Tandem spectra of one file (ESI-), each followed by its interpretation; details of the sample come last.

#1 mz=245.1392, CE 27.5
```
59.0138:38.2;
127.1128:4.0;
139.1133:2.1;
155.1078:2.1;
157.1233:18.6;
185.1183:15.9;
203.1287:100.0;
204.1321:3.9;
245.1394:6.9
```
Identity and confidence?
The ion is C12H21O5-.
Fragment ions: 245.1394 C12H21O5- precursor | 203.1287 C10H19O4- loss of C2H2O | 185.1183 C10H17O3- loss of C2H4O2 | 157.1233 C9H17O2- loss of C3H4O3 | 127.1128 C8H15O- | 59.0138 C2H3O2-

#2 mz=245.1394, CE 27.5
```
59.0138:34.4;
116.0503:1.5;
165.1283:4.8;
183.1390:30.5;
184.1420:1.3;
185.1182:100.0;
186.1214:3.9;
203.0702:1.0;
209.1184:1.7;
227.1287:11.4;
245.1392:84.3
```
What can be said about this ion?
The ion is C12H21O5-. Likely class: Hydroxy acids and derivatives.
Fragment ions: 245.1392 C12H21O5- precursor | 227.1287 C12H19O4- loss of H2O | 185.1182 C10H17O3- loss of C2H4O2 | 183.1390 C11H19O2- loss of CH2O3 | 165.1283 C11H17O- loss of CH4O4 | 59.0138 C2H3O2-

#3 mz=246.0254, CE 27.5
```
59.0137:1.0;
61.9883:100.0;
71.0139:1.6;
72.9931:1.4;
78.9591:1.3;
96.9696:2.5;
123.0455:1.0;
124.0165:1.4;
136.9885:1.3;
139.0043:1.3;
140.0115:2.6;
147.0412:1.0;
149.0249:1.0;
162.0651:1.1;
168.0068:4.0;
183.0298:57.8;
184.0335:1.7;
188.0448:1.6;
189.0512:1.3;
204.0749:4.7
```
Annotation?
The ion is best explained as C8H8NO8-.

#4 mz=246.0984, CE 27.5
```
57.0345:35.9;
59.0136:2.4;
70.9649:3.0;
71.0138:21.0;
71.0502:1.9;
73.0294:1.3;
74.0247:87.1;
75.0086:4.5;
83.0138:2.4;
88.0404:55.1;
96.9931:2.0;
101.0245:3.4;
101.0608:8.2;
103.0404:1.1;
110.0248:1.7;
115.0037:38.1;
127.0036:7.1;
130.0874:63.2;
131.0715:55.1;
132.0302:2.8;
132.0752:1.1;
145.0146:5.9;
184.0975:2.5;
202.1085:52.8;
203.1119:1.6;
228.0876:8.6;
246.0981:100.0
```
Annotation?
The ion is C10H16NO6-. Likely class: Carboxylic acids and derivatives.
Fragment ions: 246.0981 C10H16NO6- precursor | 228.0876 C10H14NO5- loss of H2O | 202.1085 C9H16NO4- loss of CO2 | 145.0146 C5H5O5- | 131.0715 C6H11O3- | 130.0874 C6H12NO2- | 127.0036 C5H3O4- | 115.0037 C4H3O4- | 101.0608 C5H9O2- | 88.0404 C3H6NO2- | 75.0086 C2H3O3- | 74.0247 C2H4NO2- | 71.0138 C3H3O2- | 57.0345 C3H5O-

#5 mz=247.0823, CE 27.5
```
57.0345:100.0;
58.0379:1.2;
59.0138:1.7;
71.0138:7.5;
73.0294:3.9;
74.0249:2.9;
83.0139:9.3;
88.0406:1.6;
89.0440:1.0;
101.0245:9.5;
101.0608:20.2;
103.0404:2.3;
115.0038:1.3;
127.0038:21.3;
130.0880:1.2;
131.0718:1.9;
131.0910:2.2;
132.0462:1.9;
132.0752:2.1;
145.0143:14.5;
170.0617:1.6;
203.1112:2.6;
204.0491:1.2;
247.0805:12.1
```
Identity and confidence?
C10H15O7-; most likely C10H16O7 as [M-H]-. No structure assigned.
Fragment ions: 247.0805 C10H15O7- precursor | 145.0143 C5H5O5- | 127.0038 C5H3O4- | 101.0608 C5H9O2- | 101.0245 C4H5O3- | 83.0139 C4H3O2- | 71.0138 C3H3O2- | 57.0345 C3H5O-

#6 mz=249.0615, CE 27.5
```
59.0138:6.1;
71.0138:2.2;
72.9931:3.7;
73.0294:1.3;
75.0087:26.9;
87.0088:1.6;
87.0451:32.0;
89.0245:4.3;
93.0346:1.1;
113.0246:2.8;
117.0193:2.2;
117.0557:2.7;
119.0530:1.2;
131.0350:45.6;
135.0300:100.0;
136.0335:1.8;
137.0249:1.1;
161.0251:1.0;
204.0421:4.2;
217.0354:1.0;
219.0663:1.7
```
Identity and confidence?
C9H13O8-; most likely C9H14O8 as [M-H]-. No structure assigned. Likely class: Hydroxy acids and derivatives.
Fragment ions: 135.0300 C4H7O5- | 131.0350 C5H7O4- | 89.0245 C3H5O3- | 87.0451 C4H7O2- | 75.0087 C2H3O3- | 59.0138 C2H3O2-

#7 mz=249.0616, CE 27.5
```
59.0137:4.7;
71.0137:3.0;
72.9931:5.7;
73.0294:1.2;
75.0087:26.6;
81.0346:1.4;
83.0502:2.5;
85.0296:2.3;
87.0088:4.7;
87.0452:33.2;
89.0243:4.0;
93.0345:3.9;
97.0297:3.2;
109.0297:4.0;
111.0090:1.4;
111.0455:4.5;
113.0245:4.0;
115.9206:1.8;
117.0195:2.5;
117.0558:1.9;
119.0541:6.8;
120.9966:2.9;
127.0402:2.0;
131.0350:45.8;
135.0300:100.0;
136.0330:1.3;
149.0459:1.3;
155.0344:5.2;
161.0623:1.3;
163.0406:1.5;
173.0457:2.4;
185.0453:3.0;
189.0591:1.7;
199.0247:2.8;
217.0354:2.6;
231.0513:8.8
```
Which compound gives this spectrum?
C9H13O8-; most likely C9H14O8 as [M-H]-. No structure assigned.
Fragment ions: 231.0513 C9H11O7- loss of H2O | 155.0344 C7H7O4- loss of C2H6O4 | 135.0300 C4H7O5- | 131.0350 C5H7O4- | 113.0245 C5H5O3- | 111.0455 C6H7O2- | 109.0297 C6H5O2- | 89.0243 C3H5O3- | 87.0452 C4H7O2- | 87.0088 C3H3O3- | 75.0087 C2H3O3- | 72.9931 C2HO3- | 59.0137 C2H3O2-

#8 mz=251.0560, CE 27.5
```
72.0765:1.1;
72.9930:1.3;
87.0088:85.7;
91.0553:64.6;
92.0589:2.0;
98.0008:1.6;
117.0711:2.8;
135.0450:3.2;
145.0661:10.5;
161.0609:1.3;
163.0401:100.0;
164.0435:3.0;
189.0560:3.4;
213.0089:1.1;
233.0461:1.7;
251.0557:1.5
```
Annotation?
The ion is C12H11O6-.
Fragment ions: 251.0557 C12H11O6- precursor | 163.0401 C9H7O3- loss of C3H4O3 | 145.0661 C10H9O- | 91.0553 C7H7- | 87.0088 C3H3O3-

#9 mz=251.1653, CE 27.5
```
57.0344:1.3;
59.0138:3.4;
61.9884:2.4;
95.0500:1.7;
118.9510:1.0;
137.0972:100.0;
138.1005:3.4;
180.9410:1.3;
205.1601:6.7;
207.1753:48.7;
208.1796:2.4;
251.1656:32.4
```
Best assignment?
The ion is C15H23O3-. Likely class: Prenol lipids.
Fragment ions: 251.1656 C15H23O3- precursor | 207.1753 C14H23O- loss of CO2 | 205.1601 C14H21O- loss of CH2O2 | 137.0972 C9H13O-

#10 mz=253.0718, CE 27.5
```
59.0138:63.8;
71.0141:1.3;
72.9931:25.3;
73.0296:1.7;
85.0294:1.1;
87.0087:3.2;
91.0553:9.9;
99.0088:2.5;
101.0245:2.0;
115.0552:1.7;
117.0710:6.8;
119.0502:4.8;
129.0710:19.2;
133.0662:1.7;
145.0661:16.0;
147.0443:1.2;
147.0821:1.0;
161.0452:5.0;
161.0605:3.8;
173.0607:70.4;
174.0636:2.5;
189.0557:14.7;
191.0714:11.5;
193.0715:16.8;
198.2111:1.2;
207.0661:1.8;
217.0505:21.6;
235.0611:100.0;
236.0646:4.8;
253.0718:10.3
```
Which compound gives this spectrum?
C12H13O6-; most likely C12H14O6 as [M-H]-. No structure assigned.
Fragment ions: 253.0718 C12H13O6- precursor | 235.0611 C12H11O5- loss of H2O | 217.0505 C12H9O4- loss of 2 H2O | 191.0714 C11H11O3- loss of CH2O3 | 189.0557 C11H9O3- loss of CH2O2 + H2O | 173.0607 C11H9O2- loss of CH4O4 | 161.0452 C6H9O5- loss of C6H4O | 145.0661 C10H9O- | 129.0710 C10H9- | 119.0502 C8H7O- | 117.0710 C9H9- | 91.0553 C7H7- | 72.9931 C2HO3- | 59.0138 C2H3O2-
Structure candidates for C12H14O6 [M-H]-, most likely first: 2,3-dihydroxy-2-(2-phenylethyl)butanedioic acid, O=C(O)C(O)C(O)(CCc1ccccc1)C(=O)O, p=6% | O=C(O)C(O)CC(O)(Cc1ccccc1)C(=O)O (in silico), p=5% | none of these, p=89%

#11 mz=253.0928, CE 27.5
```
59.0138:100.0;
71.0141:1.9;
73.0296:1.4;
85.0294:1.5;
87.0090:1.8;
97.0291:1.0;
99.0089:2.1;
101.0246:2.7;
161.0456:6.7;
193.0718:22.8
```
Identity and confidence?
The ion is C9H17O8-. Likely class: Organooxygen compounds.
Fragment ions: 193.0718 C7H13O6- loss of C2H4O2 | 161.0456 C6H9O5- loss of C3H8O3 | 59.0138 C2H3O2-

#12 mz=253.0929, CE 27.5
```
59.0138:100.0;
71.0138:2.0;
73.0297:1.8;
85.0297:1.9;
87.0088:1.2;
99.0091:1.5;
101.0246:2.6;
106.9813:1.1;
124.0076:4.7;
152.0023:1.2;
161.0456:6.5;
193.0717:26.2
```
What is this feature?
The ion is C9H17O8-. Likely class: Organooxygen compounds.
Fragment ions: 193.0717 C7H13O6- loss of C2H4O2 | 161.0456 C6H9O5- loss of C3H8O3 | 59.0138 C2H3O2-

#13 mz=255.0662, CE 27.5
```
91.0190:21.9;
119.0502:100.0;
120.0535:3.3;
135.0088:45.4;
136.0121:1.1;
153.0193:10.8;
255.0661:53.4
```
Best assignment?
C15H12O4, seen as [M-H]-. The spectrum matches Liquiritigenin, O=C1CC(c2ccc(O)cc2)Oc2cc(O)ccc21 (MSI level 2). Ambiguous: isoliquiritigenin (O=C(C=Cc1ccc(O)cc1)c1ccc(O)cc1O) fits too. Belongs to Flavonoids.
Fragment ions: 255.0661 C15H11O4- precursor | 153.0193 C7H5O4- | 119.0502 C8H7O-

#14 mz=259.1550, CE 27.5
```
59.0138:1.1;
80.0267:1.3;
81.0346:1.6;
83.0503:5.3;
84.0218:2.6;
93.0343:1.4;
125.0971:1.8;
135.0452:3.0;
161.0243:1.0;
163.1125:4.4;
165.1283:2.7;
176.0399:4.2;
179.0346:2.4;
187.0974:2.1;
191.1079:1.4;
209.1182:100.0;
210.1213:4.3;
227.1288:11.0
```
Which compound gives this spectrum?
C13H23O5-; most likely C13H24O5 as [M-H]-. No structure assigned.
Fragment ions: 227.1288 C12H19O4- loss of CH4O | 209.1182 C12H17O3- loss of CH6O2 | 163.1125 C11H15O- loss of C2H8O4 | 83.0503 C5H7O-

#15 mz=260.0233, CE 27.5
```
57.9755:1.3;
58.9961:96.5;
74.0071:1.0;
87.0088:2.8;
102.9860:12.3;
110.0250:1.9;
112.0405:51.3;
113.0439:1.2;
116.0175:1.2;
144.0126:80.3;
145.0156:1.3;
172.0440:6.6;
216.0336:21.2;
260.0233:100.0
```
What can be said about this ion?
Ion C9H10NO6S-; neutral C9H11NO6S, RDBE 5; structure open.
Fragment ions: 260.0233 C9H10NO6S- precursor | 216.0336 C8H10NO4S- loss of CO2 | 172.0440 C7H10NO2S- loss of C2O4 | 144.0126 C5H6NO2S- | 112.0405 C5H6NO2- | 102.9860 C3H3O2S- | 58.9961 C2H3S-

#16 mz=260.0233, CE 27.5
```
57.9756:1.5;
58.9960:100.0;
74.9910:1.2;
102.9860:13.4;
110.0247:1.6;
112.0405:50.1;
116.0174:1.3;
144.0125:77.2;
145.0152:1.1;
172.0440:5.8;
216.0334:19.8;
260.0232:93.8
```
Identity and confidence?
C9H10NO6S- fits the precursor and fragments; [M-H]- of C9H11NO6S. Structure not assigned.
Fragment ions: 260.0232 C9H10NO6S- precursor | 216.0334 C8H10NO4S- loss of CO2 | 172.0440 C7H10NO2S- loss of C2O4 | 144.0125 C5H6NO2S- | 112.0405 C5H6NO2- | 102.9860 C3H3O2S- | 58.9960 C2H3S-

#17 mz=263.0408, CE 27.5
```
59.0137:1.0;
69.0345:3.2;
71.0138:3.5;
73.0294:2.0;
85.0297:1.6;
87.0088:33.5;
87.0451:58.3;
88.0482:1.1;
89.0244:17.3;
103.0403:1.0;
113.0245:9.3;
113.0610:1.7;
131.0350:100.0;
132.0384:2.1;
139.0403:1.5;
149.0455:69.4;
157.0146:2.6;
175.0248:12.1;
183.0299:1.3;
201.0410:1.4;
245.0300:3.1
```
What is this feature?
The ion is C9H11O9-.
Fragment ions: 175.0248 C6H7O6- loss of C3H4O3 | 149.0455 C5H9O5- | 131.0350 C5H7O4- | 113.0245 C5H5O3- | 89.0244 C3H5O3- | 87.0451 C4H7O2- | 87.0088 C3H3O3-

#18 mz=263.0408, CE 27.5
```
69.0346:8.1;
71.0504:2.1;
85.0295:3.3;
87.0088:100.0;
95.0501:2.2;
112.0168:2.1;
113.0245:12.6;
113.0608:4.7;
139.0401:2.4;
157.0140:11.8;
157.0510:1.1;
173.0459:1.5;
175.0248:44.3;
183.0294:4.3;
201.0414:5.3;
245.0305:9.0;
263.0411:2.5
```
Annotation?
The ion is C9H11O9-.
Fragment ions: 263.0411 C9H11O9- precursor | 245.0305 C9H9O8- loss of H2O | 201.0414 C8H9O6- loss of CH2O3 | 183.0294 C8H7O5- loss of CH4O4 | 175.0248 C6H7O6- loss of C3H4O3 | 157.0140 C6H5O5- | 113.0608 C6H9O2- | 113.0245 C5H5O3- | 87.0088 C3H3O3- | 69.0346 C4H5O-

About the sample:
Species named by the depositors: Biancaea decapetala
Mass spectrometer: Q Exactive
Dataset: Reference metabolome of Biancaea decapetala, several tissues, redundant spectra removed
